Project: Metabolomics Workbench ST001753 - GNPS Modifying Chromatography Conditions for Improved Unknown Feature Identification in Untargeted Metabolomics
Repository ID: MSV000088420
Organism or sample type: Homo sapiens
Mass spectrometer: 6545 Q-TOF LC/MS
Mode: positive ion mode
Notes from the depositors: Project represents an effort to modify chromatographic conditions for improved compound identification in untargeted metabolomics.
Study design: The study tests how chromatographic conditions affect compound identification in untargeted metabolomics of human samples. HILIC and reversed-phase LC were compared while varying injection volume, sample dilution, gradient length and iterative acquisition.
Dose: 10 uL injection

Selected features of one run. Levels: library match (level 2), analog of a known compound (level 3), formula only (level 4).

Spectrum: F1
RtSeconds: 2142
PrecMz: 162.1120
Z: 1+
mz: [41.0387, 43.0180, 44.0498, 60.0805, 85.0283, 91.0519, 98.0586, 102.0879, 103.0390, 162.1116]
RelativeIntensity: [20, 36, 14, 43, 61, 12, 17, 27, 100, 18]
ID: The ion is C7H16NO3+.
Peak assignments: m/z 41.0387 C3H5+; m/z 43.0180 C2H3O+; m/z 44.0498 C2H6N+; m/z 60.0805 C3H10N+; m/z 85.0283 C4H5O2+ (loss of C3H11NO); m/z 103.0390 C4H7O3+ (loss of C3H9N); m/z 162.1116 C7H16NO3+ precursor

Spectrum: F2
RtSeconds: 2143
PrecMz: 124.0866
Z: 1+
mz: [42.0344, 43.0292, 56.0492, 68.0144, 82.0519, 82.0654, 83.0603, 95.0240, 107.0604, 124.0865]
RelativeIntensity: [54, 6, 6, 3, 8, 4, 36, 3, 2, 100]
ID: The ion is C6H10N3+.
Peak assignments: m/z 42.0344 C2H4N+ (loss of C4H6N2); m/z 56.0492 C3H6N+ (loss of C3H4N2); m/z 82.0654 C5H8N+ (loss of CH2N2); m/z 83.0603 C4H7N2+ (loss of C2H3N); m/z 107.0604 C6H7N2+ (loss of NH3); m/z 124.0865 C6H10N3+ precursor

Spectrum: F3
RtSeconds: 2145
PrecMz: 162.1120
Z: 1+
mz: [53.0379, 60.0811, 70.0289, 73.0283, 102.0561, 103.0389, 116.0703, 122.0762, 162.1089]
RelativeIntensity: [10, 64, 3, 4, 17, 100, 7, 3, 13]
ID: The ion is C7H16NO3+.
Peak assignments: m/z 53.0379 C4H5+; m/z 60.0811 C3H10N+; m/z 103.0389 C4H7O3+ (loss of C3H9N); m/z 116.0703 C5H10NO2+ (loss of C2H6O)

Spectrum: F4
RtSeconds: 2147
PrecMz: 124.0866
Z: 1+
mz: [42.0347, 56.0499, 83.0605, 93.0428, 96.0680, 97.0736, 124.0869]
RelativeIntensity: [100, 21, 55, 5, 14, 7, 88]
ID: The ion is C6H10N3+.
Peak assignments: m/z 42.0347 C2H4N+ (loss of C4H6N2); m/z 56.0499 C3H6N+ (loss of C3H4N2); m/z 83.0605 C4H7N2+ (loss of C2H3N); m/z 124.0869 C6H10N3+ precursor

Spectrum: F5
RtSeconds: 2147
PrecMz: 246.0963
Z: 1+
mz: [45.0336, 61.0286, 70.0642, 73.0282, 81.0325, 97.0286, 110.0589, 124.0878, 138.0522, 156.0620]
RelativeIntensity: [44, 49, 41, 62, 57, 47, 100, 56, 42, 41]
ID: Best ion formula, uncertain: C10H16NO6+.
Peak assignments: m/z 45.0336 C2H5O+; m/z 61.0286 C2H5O2+; m/z 70.0642 C4H8N+; m/z 73.0282 C3H5O2+; m/z 81.0325 C5H5O+; m/z 97.0286 C5H5O2+; m/z 110.0589 C6H8NO+

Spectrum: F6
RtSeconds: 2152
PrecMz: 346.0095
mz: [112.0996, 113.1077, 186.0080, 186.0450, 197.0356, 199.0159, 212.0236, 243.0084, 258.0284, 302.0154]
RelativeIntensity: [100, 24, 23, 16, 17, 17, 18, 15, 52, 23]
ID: Unassigned.

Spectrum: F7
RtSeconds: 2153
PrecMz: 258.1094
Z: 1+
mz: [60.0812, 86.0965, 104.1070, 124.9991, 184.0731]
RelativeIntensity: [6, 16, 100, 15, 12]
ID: No confident match or formula.

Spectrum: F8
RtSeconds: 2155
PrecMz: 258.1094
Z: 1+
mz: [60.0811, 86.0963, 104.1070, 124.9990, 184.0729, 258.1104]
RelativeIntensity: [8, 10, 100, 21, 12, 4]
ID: [M+H]+ of Glycero-3-phosphocholine (C8H20NO6P); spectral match. C[N+](C)(C)CCOP(=O)([O-])OCC(O)CO.
Peak assignments: m/z 60.0811 C3H10N+; m/z 86.0963 C5H12N+; m/z 104.1070 C5H14NO+; m/z 124.9990 C2H6O4P+; m/z 184.0729 C5H15NO4P+ (loss of C3H6O2); m/z 258.1104 C8H21NO6P+ precursor

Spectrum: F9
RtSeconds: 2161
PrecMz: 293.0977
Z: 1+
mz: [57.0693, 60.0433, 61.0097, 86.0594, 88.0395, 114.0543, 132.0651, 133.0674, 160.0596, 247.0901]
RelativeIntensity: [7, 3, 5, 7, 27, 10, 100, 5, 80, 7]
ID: [M+H]+, C10H16N2O8, O=C(O)CN(CCN(CC(=O)O)CC(=O)O)CC(=O)O, EDTA [level 2].
Peak assignments: m/z 60.0433 C2H6NO+; m/z 86.0594 C4H8NO+; m/z 88.0395 C3H6NO2+; m/z 114.0543 C5H8NO2+; m/z 132.0651 C5H10NO3+; m/z 160.0596 C6H10NO4+ (piece *CCN(CC(=O)O)CC(=O)O)

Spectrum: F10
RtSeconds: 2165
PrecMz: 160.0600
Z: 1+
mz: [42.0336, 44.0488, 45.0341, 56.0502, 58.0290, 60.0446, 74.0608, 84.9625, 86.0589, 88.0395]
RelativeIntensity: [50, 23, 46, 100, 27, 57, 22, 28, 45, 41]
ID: The ion is C6H10NO4+.
Peak assignments: m/z 42.0336 C2H4N+; m/z 44.0488 C2H6N+; m/z 45.0341 C2H5O+; m/z 56.0502 C3H6N+; m/z 58.0290 C2H4NO+; m/z 60.0446 C2H6NO+; m/z 74.0608 C3H8NO+ (loss of C3H2O3); m/z 86.0589 C4H8NO+ (loss of C2H2O3); m/z 88.0395 C3H6NO2+ (loss of C3H4O2)

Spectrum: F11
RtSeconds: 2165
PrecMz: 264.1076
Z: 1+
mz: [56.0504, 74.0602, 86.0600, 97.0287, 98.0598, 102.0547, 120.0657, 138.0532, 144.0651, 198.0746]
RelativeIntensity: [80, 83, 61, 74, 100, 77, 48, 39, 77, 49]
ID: The ion is C10H18NO7+.
Peak assignments: m/z 56.0504 C3H6N+; m/z 74.0602 C3H8NO+; m/z 86.0600 C4H8NO+; m/z 97.0287 C5H5O2+; m/z 98.0598 C5H8NO+; m/z 102.0547 C4H8NO2+; m/z 120.0657 C4H10NO3+; m/z 144.0651 C6H10NO3+; m/z 198.0746 C9H12NO4+ (loss of CH6O3)

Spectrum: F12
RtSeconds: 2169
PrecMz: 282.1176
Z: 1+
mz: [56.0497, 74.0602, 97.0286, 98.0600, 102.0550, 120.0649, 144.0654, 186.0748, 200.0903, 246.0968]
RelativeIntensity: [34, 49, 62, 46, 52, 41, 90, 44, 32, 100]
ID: C10H20NO8+; most likely C10H19NO8 as [M+H]+. No structure assigned.
Chance of each structure for C10H19NO8 [M+H]+: CC(O)C(NCC1(O)OCC(O)C(O)C1O)C(=O)O, p=0.09; CC(O)C(NCC(=O)C(O)C(O)C(O)CO)C(=O)O, p=0.06; CC(O)C(NC(C=O)C(O)C(O)C(O)CO)C(=O)O (in silico), p=0.06; N-(1-Deoxy-1-fructosyl)threonine, CC(O)C(NCC1(O)OC(CO)C(O)C1O)C(=O)O, p=0.04; something else, p=0.75
Peak assignments: m/z 56.0497 C3H6N+; m/z 74.0602 C3H8NO+; m/z 97.0286 C5H5O2+; m/z 98.0600 C5H8NO+; m/z 102.0550 C4H8NO2+; m/z 120.0649 C4H10NO3+; m/z 144.0654 C6H10NO3+; m/z 186.0748 C8H12NO4+ (loss of C2H8O4); m/z 200.0903 C9H14NO4+ (loss of CH6O4); m/z 246.0968 C10H16NO6+ (loss of 2 H2O)

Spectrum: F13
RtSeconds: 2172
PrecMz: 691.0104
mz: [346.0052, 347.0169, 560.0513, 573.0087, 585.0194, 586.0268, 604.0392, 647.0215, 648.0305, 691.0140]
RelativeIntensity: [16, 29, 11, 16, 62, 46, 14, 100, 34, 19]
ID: No confident match or formula.

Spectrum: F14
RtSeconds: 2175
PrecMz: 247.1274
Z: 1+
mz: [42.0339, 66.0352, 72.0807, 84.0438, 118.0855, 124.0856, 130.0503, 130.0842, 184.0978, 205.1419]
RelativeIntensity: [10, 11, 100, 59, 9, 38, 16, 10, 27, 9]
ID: C10H19N2O5+; most likely C10H18N2O5 as [M+H]+. No structure assigned. Class: Carboxylic acids and derivatives.
Chance of each structure for C10H18N2O5 [M+H]+: gamma-glutamylvaline, CC(C)C(NC(=O)CCC(N)C(=O)O)C(=O)O, p=0.46; 2-amino-5-[[(1S)-1-carboxybutyl]amino]-5-oxopentanoic acid, CCCC(NC(=O)CCC(N)C(=O)O)C(=O)O, p=0.08; H-glu-val-oh, CC(C)C(NC(=O)C(N)CCC(=O)O)C(=O)O, p=0.04; something else, p=0.42
Peak assignments: m/z 42.0339 C2H4N+; m/z 72.0807 C4H10N+; m/z 84.0438 C4H6NO+; m/z 118.0855 C5H12NO2+; m/z 130.0503 C5H8NO3+; m/z 184.0978 C9H14NO3+ (loss of CH5NO2)

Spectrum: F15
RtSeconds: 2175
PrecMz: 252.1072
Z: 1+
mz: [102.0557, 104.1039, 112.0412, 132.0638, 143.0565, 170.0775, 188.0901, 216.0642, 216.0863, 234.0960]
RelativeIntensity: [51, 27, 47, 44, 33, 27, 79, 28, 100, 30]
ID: C9H18NO7+; most likely C9H17NO7 as [M+H]+. No structure assigned. Class: Carboxylic acids and derivatives.
Chance of each structure for C9H17NO7 [M+H]+: N-(1-Deoxy-1-fructosyl)alanine, CC(NCC1(O)OC(CO)C(O)C1O)C(=O)O, p=0.17; N-(1-deoxy-fructopyranos-1-yl)-alanine betaine, CC(NCC1(O)OCC(O)C(O)C1O)C(=O)O, p=0.11; CC(NCC(=O)C(O)C(O)C(O)CO)C(=O)O, p=0.06; CC(NC(C=O)C(O)C(O)C(O)CO)C(=O)O, p=0.04; CC(NC1(CO)OCC(O)C(O)C1O)C(=O)O, p=0.04; something else, p=0.58
Peak assignments: m/z 102.0557 C4H8NO2+; m/z 216.0863 C9H14NO5+ (loss of 2 H2O); m/z 234.0960 C9H16NO6+ (loss of H2O)

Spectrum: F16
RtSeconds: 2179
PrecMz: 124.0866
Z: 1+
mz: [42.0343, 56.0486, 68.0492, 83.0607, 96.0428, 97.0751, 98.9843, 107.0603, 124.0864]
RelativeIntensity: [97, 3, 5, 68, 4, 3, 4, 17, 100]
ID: The ion is C6H10N3+.
Peak assignments: m/z 42.0343 C2H4N+ (loss of C4H6N2); m/z 68.0492 C4H6N+ (loss of C2H4N2); m/z 83.0607 C4H7N2+ (loss of C2H3N); m/z 107.0603 C6H7N2+ (loss of NH3); m/z 124.0864 C6H10N3+ precursor

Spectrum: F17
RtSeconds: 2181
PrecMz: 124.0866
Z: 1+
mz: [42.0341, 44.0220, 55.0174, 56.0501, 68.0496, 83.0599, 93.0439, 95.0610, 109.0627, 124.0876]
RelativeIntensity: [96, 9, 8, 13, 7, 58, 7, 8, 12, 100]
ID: The ion is C6H10N3+.
Peak assignments: m/z 42.0341 C2H4N+ (loss of C4H6N2); m/z 56.0501 C3H6N+ (loss of C3H4N2); m/z 68.0496 C4H6N+ (loss of C2H4N2); m/z 83.0599 C4H7N2+ (loss of C2H3N); m/z 93.0439 C5H5N2+ (loss of CH5N); m/z 95.0610 C5H7N2+ (loss of CH3N); m/z 109.0627 C5H7N3+•; m/z 124.0876 C6H10N3+ precursor

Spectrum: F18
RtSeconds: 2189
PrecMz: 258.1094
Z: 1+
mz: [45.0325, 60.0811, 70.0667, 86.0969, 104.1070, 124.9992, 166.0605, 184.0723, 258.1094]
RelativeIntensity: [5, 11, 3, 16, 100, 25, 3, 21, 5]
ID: [M+H]+ of Glycero-3-phosphocholine (C8H20NO6P); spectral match. C[N+](C)(C)CCOP(=O)([O-])OCC(O)CO Regioisomers cannot be ruled out by MS2.
Peak assignments: m/z 45.0325 C2H5O+; m/z 60.0811 C3H10N+; m/z 86.0969 C5H12N+; m/z 104.1070 C5H14NO+; m/z 124.9992 C2H6O4P+; m/z 184.0723 C5H15NO4P+ (loss of C3H6O2); m/z 258.1094 C8H21NO6P+ precursor

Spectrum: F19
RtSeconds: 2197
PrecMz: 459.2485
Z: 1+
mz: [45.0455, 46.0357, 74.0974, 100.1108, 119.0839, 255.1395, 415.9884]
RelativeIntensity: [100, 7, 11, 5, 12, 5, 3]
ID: Not annotated.

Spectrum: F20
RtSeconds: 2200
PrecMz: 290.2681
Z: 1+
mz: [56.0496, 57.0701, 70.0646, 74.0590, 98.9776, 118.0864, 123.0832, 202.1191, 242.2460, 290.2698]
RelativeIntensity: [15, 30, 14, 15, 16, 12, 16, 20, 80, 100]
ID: The ion is C16H36NO3+.
Peak assignments: m/z 56.0496 C3H6N+; m/z 57.0701 C4H9+; m/z 70.0646 C4H8N+; m/z 74.0590 C3H8NO+; m/z 118.0864 C5H12NO2+; m/z 242.2460 C15H32NO+ (loss of CH4O2); m/z 290.2698 C16H36NO3+ precursor
